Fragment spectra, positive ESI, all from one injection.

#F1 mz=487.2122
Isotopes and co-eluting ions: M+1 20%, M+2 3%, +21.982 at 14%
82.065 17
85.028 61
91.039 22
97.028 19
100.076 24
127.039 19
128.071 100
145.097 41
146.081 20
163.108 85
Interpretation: C18H34N2O13, [M+H]+: Glucosylgalactosyl hydroxylysine or an isomer (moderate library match). NCC(CCC(N)C(=O)O)OC1OC(CO)C(O)C(O)C1OC1OC(CO)C(O)C(O)C1O. Compound class: Fatty Acyls. Retention 22.9 min.
Fragment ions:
163.108 = C6H15N2O3+
146.081 = C6H12NO3+
145.097 = C6H13N2O2+
128.071 = C6H10NO2+
127.039 = C6H7O3+
100.076 = C5H10NO+

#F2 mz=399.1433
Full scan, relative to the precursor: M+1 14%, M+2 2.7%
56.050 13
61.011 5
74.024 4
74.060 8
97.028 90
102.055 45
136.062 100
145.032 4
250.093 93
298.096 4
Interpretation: Level 2: S-adenosyl-L-methionine | C15H22N6O5S | [M+H]+ | C(C1OC(n2cnc3c(N)ncnc32)C(O)C1O)[S+](C)CCC(N)C(=O)[O-]. Compound class: Nucleosides, nucleotides, and analogues > 5-deoxyribonucleosides. Retention 23.2 min.
Fragment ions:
298.096 = C11H16N5O3S+
250.093 = C10H12N5O3+ (piece *CC1OC(n2cnc3c(N)ncnc32)C(O)C1O)
145.032 = C6H9O2S+
136.062 = C5H6N5+ protonated adenine
102.055 = C4H8NO2+
97.028 = C5H5O2+
74.060 = C3H8NO+
74.024 = C2H4NO2+
61.011 = C2H5S+
56.050 = C3H6N+

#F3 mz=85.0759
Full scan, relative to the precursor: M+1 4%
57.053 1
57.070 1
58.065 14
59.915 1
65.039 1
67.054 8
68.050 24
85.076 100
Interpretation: Composition C4H9N2+; not identified further. Confidence 1.00. Retention 23.6 min.
Fragment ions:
85.076 = precursor
68.050 = C4H6N+ (loss of NH3)
58.065 = C3H8N+ (loss of HCN)
Ranked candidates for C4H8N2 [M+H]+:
4-aminobutanenitrile, N#CCCCN 6%
2-methylpropane-1,3-diimine, CC(C=N)C=N 4%
other 90%

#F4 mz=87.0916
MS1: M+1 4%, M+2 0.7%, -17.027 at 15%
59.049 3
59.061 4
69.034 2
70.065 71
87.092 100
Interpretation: Likely formula C4H10N2 ([M+H]+, ion C4H11N2+). Confidence 0.87. Retention 23.9 min.
Fragment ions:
87.092 = precursor
70.065 = C4H8N+ (loss of NH3)
59.061 = C2H7N2+ (loss of C2H4)

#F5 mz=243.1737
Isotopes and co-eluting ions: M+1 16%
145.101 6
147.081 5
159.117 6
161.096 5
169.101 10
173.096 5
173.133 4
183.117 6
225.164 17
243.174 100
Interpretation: Composition C17H23O+; not identified further. Confidence 1.00. Retention 25.3 min.
Fragment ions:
243.174 = precursor
225.164 = C17H21+ (loss of H2O)
183.117 = C14H15+ (loss of C3H8O)
173.133 = C13H17+ (loss of C4H6O)
173.096 = C12H13O+ (loss of C5H10)
169.101 = C13H13+ (loss of C4H10O)
161.096 = C11H13O+ (loss of C6H10)
159.117 = C12H15+ (loss of C5H8O)
147.081 = C10H11O+ (loss of C7H12)
145.101 = C11H13+ (loss of C6H10O)
Ranked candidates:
falcarindiol, C=CC(O)C#CC#CC(O)C=CCCCCCCC as [M+H-H2O]+ 6%
1,1,4a,6-tetramethyl-2,3,4,9a-tetrahydrofluoren-9-one, Cc1ccc2c(c1)C1(C)CCCC(C)(C)C1C2=O as [M+H]+ 5%
other 89%

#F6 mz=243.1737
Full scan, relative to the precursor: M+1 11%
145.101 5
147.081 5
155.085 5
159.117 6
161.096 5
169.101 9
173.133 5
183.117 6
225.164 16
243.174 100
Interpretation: Composition C17H23O+; not identified further. Confidence 1.00. Retention 25.7 min.
Fragment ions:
243.174 = precursor
225.164 = C17H21+ (loss of H2O)
183.117 = C14H15+ (loss of C3H8O)
173.133 = C13H17+ (loss of C4H6O)
169.101 = C13H13+ (loss of C4H10O)
161.096 = C11H13O+ (loss of C6H10)
159.117 = C12H15+ (loss of C5H8O)
155.085 = C12H11+ (loss of C5H12O)
147.081 = C10H11O+ (loss of C7H12)
145.101 = C11H13+ (loss of C6H10O)
Ranked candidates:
falcarindiol, C=CC(O)C#CC#CC(O)C=CCCCCCCC as [M+H-H2O]+ 6%
1,1,4a,6-tetramethyl-2,3,4,9a-tetrahydrofluoren-9-one, Cc1ccc2c(c1)C1(C)CCCC(C)(C)C1C2=O as [M+H]+ 5%
other 89%

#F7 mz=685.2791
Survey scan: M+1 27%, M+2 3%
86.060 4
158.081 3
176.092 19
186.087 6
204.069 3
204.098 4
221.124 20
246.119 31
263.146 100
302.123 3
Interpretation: Unknown. Retention 26.0 min.

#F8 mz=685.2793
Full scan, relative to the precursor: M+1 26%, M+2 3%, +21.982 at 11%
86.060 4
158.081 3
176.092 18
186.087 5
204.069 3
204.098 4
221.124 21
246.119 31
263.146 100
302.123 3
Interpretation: Unassigned. Retention 26.1 min.

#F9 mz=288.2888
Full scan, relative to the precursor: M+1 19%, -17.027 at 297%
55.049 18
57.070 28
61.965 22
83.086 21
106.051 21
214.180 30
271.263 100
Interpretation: Composition C17H38NO2+; not identified further. Confidence 1.00. Retention 27.0 min.
Fragment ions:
271.263 = C17H35O2+ (loss of NH3)
83.086 = C6H11+
57.070 = C4H9+
Ranked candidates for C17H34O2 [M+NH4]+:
FA 17:0, CCCCCCCCCCCCCCCCC(=O)O 49%
other 51%

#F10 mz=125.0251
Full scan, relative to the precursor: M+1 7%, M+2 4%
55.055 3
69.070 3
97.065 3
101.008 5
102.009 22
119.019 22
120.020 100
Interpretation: No confident match or formula. Retention 28.3 min.

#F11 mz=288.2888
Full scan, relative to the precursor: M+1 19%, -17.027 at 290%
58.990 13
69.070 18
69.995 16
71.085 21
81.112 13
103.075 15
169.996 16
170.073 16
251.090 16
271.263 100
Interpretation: Composition C17H38NO2+; not identified further. Confidence 1.00. Retention 30.8 min.
Fragment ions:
271.263 = C17H35O2+ (loss of NH3)
103.075 = C5H11O2+
71.085 = C5H11+
69.070 = C5H9+
Ranked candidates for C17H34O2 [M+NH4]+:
FA 17:0, CCCCCCCCCCCCCCCCC(=O)O 49%
other 51%

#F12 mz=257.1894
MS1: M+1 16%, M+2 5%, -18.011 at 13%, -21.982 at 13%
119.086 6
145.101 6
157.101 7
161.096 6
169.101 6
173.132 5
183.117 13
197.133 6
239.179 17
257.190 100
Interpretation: Composition C18H25O+; not identified further. Confidence 0.99. Retention 41.8 min.
Fragment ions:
257.190 = precursor
239.179 = C18H23+ (loss of H2O)
197.133 = C15H17+ (loss of C3H8O)
183.117 = C14H15+ (loss of C4H10O)
173.132 = C13H17+ (loss of C5H8O)
169.101 = C13H13+ (loss of C5H12O)
161.096 = C11H13O+ (loss of C7H12)
157.101 = C12H13+
145.101 = C11H13+
119.086 = C9H11+

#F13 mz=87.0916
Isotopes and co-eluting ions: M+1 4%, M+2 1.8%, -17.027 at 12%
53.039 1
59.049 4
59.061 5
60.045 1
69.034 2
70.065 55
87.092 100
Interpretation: Likely formula C4H10N2 ([M+H]+, ion C4H11N2+). Confidence 0.86. Retention 42.0 min.
Fragment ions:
87.092 = precursor
70.065 = C4H8N+ (loss of NH3)
59.061 = C2H7N2+ (loss of C2H4)

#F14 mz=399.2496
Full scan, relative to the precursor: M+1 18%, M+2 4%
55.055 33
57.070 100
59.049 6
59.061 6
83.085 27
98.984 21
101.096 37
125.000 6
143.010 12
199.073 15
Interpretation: Neutral formula C18H39O7P ([M+H]+); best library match Tri(butoxyethyl)phosphate, SMILES CCCCOCCOP(=O)(OCCOCCCC)OCCOCCCC. (Organic acids and derivatives / Organic phosphoric acids and derivatives). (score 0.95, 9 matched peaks). Retention 42.1 min.
Fragment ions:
199.073 = C6H16O5P+
143.010 = C2H8O5P+
125.000 = C2H6O4P+
101.096 = C6H13O+ (piece *CCOCCCC)
98.984 = H4O4P+
83.085 = C6H11+
59.049 = C3H7O+
57.070 = C4H9+ (piece *CCCC)
55.055 = C4H7+

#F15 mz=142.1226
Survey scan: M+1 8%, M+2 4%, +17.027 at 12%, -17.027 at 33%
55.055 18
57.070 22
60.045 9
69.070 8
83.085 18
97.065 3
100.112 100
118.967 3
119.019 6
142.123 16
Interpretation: Composition C8H16NO+; not identified further. Confidence 0.97. Retention 42.1 min.
Fragment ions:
142.123 = precursor
100.112 = C6H14N+ (loss of C2H2O)
83.085 = C6H11+ (loss of C2H5NO)
69.070 = C5H9+ (loss of C3H7NO)
60.045 = C2H6NO+ (loss of C6H10)
57.070 = C4H9+ (loss of C4H7NO)
55.055 = C4H7+ (loss of C4H9NO)

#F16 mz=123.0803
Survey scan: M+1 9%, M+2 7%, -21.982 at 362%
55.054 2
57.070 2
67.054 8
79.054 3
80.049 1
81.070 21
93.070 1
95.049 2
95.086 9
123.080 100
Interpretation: Likely formula C8H10O ([M+H]+, ion C8H11O+). Likely class: Phenols. Confidence 0.96. Retention 42.1 min.
Fragment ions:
123.080 = precursor
95.086 = C7H11+ (loss of CO)
95.049 = C6H7O+ (loss of C2H4)
93.070 = C7H9+ (loss of CH2O)
81.070 = C6H9+ (loss of C2H2O)
79.054 = C6H7+ (loss of C2H4O)
67.054 = C5H7+ (loss of C3H4O)
57.070 = C4H9+ (loss of C4H2O)
55.054 = C4H7+ (loss of C4H4O)
Ranked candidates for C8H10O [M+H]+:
3,4-Xylenol, Cc1ccc(O)cc1C 6%
2-Methylbenzyl alcohol, Cc1ccccc1CO 4%
2,4-dimethylphenol, Cc1ccc(O)c(C)c1 4%
4-Ethylphenol, CCc1ccc(O)cc1 4%
2,6-Xylenol, Cc1cccc(C)c1O 4%
other 78%

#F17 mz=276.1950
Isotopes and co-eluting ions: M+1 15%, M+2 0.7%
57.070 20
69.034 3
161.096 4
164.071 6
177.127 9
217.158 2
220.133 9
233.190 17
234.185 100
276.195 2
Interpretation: Composition C17H26NO2+; not identified further. Confidence 0.99. Retention 42.1 min.
Fragment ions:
276.195 = precursor
234.185 = C15H24NO+ (loss of C2H2O)
233.190 = C16H25O+ (loss of HNCO)
220.133 = C13H18NO2+ (loss of C4H8)
177.127 = C12H17O+ (loss of C5H9NO)
164.071 = C9H10NO2+
57.070 = C4H9+

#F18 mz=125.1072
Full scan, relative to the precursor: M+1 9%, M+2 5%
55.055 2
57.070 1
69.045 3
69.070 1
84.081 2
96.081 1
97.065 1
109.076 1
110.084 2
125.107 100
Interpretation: Composition C7H13N2+; not identified further. Confidence 0.96. Retention 42.6 min.
Fragment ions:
125.107 = precursor
109.076 = C6H9N2+ (loss of CH4)
96.081 = C6H10N+ (loss of CH3N)
84.081 = C5H10N+ (loss of C2H3N)
69.070 = C5H9+ (loss of C2H4N2)
69.045 = C3H5N2+ (loss of C4H8)
57.070 = C4H9+ (loss of C3H4N2)
55.055 = C4H7+ (loss of C3H6N2)

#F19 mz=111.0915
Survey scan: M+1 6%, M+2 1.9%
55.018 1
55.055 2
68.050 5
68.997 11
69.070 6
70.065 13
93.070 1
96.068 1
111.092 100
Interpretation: Composition C6H11N2+; not identified further. Confidence 0.97. Retention 42.7 min.
Fragment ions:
111.092 = precursor
70.065 = C4H8N+ (loss of C2H3N)
69.070 = C5H9+ (loss of CH2N2)
68.050 = C4H6N+ (loss of C2H5N)
55.055 = C4H7+ (loss of C2H4N2)

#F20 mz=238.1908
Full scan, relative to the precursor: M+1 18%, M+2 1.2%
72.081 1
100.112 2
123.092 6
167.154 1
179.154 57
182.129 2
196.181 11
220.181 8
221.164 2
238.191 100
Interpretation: Likely formula C13H23N3O ([M+H]+, ion C13H24N3O+). Confidence 0.99. Retention 42.9 min.
Fragment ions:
238.191 = precursor
221.164 = C13H21N2O+ (loss of NH3)
220.181 = C13H22N3+ (loss of H2O)
196.181 = C11H22N3+ (loss of C2H2O)
179.154 = C11H19N2+ (loss of C2H5NO)
123.092 = C7H11N2+

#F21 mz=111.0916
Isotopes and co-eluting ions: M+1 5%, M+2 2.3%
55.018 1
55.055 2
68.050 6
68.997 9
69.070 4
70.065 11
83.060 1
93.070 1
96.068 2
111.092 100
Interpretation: Composition C6H11N2+; not identified further. Confidence 0.97. Retention 43.1 min.
Fragment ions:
111.092 = precursor
83.060 = C4H7N2+ (loss of C2H4)
70.065 = C4H8N+ (loss of C2H3N)
69.070 = C5H9+ (loss of CH2N2)
68.050 = C4H6N+ (loss of C2H5N)
55.055 = C4H7+ (loss of C2H4N2)

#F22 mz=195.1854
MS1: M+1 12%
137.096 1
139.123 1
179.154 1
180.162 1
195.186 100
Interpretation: Composition C12H23N2+; not identified further. Confidence 1.00. Retention 43.1 min.
Fragment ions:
195.186 = precursor
179.154 = C11H19N2+ (loss of CH4)
139.123 = C8H15N2+ (loss of C4H8)

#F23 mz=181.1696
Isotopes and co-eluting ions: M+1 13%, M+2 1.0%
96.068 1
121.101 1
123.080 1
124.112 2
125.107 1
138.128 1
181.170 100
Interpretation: Composition C11H21N2+; not identified further. Confidence 0.93. Retention 43.2 min.
Fragment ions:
181.170 = precursor
138.128 = C9H16N+ (loss of C2H5N)
125.107 = C7H13N2+ (loss of C4H8)
124.112 = C8H14N+ (loss of C3H7N)
121.101 = C9H13+ (loss of C2H8N2)

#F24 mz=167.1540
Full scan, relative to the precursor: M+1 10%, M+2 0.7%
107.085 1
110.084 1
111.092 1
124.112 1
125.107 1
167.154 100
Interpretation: Composition C10H19N2+; not identified further. Confidence 0.98. Retention 43.3 min.
Fragment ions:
167.154 = precursor
125.107 = C7H13N2+ (loss of C3H6)
124.112 = C8H14N+ (loss of C2H5N)
111.092 = C6H11N2+ (loss of C4H8)
107.085 = C8H11+ (loss of C2H8N2)

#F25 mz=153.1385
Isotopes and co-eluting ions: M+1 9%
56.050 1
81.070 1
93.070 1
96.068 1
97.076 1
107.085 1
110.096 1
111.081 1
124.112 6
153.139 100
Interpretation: Composition C9H17N2+; not identified further. Confidence 0.98. Retention 43.4 min.
Fragment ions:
153.139 = precursor
124.112 = C8H14N+ (loss of CH3N)
110.096 = C7H12N+ (loss of C2H5N)
107.085 = C8H11+ (loss of CH6N2)
97.076 = C5H9N2+ (loss of C4H8)
93.070 = C7H9+ (loss of C2H8N2)
81.070 = C6H9+ (loss of C3H8N2)
56.050 = C3H6N+ (loss of C6H11N)

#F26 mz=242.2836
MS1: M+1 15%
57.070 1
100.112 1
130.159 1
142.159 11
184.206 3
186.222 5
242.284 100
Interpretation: [M]+, C16H36N, CCCC[N+](CCCC)(CCCC)CCCC, Tetrabutylammonium [level 2]. Compound class: Organic nitrogen compounds / Organonitrogen compounds. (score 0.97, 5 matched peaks). Retention 43.6 min.
Fragment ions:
242.284 = precursor
186.222 = C12H28N+ (loss of C4H8)
184.206 = C12H26N+ (loss of C4H10)
142.159 = C9H20N+
130.159 = C8H20N+
100.112 = C6H14N+

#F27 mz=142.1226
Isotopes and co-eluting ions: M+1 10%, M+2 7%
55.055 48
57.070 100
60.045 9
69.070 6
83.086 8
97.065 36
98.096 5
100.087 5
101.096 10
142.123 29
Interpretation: Composition C8H16NO+; not identified further. Confidence 0.96. Retention 43.7 min.
Fragment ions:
142.123 = precursor
101.096 = C6H13O+ (loss of C2H3N)
98.096 = C6H12N+ (loss of C2H4O)
97.065 = C6H9O+ (loss of C2H7N)
83.086 = C6H11+ (loss of C2H5NO)
69.070 = C5H9+ (loss of C3H7NO)
60.045 = C2H6NO+ (loss of C6H10)
57.070 = C4H9+ (loss of C4H7NO)
55.055 = C4H7+ (loss of C4H9NO)

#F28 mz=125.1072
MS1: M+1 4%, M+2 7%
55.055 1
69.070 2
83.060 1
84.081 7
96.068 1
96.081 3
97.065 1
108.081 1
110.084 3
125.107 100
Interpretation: Composition C7H13N2+; not identified further. Confidence 0.98. Retention 43.9 min.
Fragment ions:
125.107 = precursor
108.081 = C7H10N+ (loss of NH3)
96.081 = C6H10N+ (loss of CH3N)
84.081 = C5H10N+ (loss of C2H3N)
83.060 = C4H7N2+ (loss of C3H6)
69.070 = C5H9+ (loss of C2H4N2)
55.055 = C4H7+ (loss of C3H6N2)

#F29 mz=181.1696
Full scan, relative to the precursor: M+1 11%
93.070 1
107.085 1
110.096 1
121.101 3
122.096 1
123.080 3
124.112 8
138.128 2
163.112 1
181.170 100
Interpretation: Composition C11H21N2+; not identified further. Confidence 0.93. Retention 44.0 min.
Fragment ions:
181.170 = precursor
138.128 = C9H16N+ (loss of C2H5N)
124.112 = C8H14N+ (loss of C3H7N)
122.096 = C8H12N+ (loss of C3H9N)
121.101 = C9H13+ (loss of C2H8N2)
110.096 = C7H12N+ (loss of C4H9N)
107.085 = C8H11+ (loss of C3H10N2)
93.070 = C7H9+ (loss of C4H12N2)

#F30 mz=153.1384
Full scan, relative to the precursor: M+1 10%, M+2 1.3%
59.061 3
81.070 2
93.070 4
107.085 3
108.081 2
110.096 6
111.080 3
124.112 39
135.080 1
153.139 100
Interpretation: Composition C9H17N2+; not identified further. Confidence 0.98. Retention 44.6 min.
Fragment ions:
153.139 = precursor
124.112 = C8H14N+ (loss of CH3N)
110.096 = C7H12N+ (loss of C2H5N)
108.081 = C7H10N+ (loss of C2H7N)
107.085 = C8H11+ (loss of CH6N2)
93.070 = C7H9+ (loss of C2H8N2)
81.070 = C6H9+ (loss of C3H8N2)
59.061 = C2H7N2+ (loss of C7H10)

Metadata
Species: Mus musculus
Instrument: Thermo Exactive Plus Orbitrap
Genotype: wild type
Time: 9 h
Material: bone marrow-derived macrophages
Treatment: cystine starvation
Method: HILIC, positive mode
This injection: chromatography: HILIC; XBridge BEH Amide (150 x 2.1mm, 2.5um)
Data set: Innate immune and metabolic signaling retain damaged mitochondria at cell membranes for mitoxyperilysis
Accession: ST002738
